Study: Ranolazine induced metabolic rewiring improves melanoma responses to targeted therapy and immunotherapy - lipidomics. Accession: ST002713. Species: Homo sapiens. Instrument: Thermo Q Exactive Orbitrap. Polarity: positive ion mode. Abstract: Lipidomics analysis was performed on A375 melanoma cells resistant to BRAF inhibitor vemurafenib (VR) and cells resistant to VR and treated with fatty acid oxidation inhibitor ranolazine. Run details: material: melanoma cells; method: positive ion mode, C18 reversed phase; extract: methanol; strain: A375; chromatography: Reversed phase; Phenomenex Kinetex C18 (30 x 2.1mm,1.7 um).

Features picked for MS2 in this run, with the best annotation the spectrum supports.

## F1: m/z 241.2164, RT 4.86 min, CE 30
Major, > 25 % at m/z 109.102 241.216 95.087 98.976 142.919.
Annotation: Ion formula C15H29O2+; adduct and structure open. Estimated probability 0.95.
Structure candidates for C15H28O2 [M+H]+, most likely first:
- Cyclonerodiol, CC(C)=CCCC(C)(O)C1CCC(C)(O)C1C, p=7%
- CCC1OC2C(C)OC1(CC(C)C)C2C(C)C, p=5%
- something else, p=88%
Assigned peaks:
- 95.087 C7H11+ (loss of C8H18O2)
- 109.102 C8H13+ (loss of C7H16O2)
- 241.216 C15H29O2+ precursor

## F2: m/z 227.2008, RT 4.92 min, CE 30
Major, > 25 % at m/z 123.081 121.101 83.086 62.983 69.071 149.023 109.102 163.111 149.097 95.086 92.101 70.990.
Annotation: Ion formula C14H27O2+; adduct and structure open. Estimated probability 0.98.
Structure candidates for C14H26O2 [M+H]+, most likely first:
- Citronellyl isobutyrate, CC(C)=CCCC(C)CCOC(=O)C(C)C, p=17%
- 8E-Dodecenyl acetate, CCCC=CCCCCCCCOC(C)=O, p=9%
- 11-Dodecenyl acetate, C=CCCCCCCCCCCOC(C)=O, p=6%
- 7E-Dodecenyl acetate, CCCCC=CCCCCCCOC(C)=O, p=6%
- something else, p=62%
Assigned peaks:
- 69.071 C5H9+ (loss of C9H18O2)
- 83.086 C6H11+ (loss of C8H16O2)
- 95.086 C7H11+ (loss of C7H16O2)
- 109.102 C8H13+ (loss of C6H14O2)
- 121.101 C9H13+ (loss of C5H14O2)
- 123.081 C8H11O+ (loss of C6H16O)

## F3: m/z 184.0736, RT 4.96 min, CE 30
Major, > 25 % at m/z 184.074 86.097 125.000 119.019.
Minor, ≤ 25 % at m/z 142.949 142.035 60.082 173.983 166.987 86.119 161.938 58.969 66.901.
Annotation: Ion formula C5H15NO4P+; adduct and structure open. May be an in-source fragment. Estimated probability 1.00.
Assigned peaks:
- 60.082 C3H10N+ (loss of C2H5O4P)
- 86.097 C5H12N+ (loss of H3PO4)
- 125.000 C2H6O4P+ (loss of C3H9N)
- 184.074 C5H15NO4P+ precursor
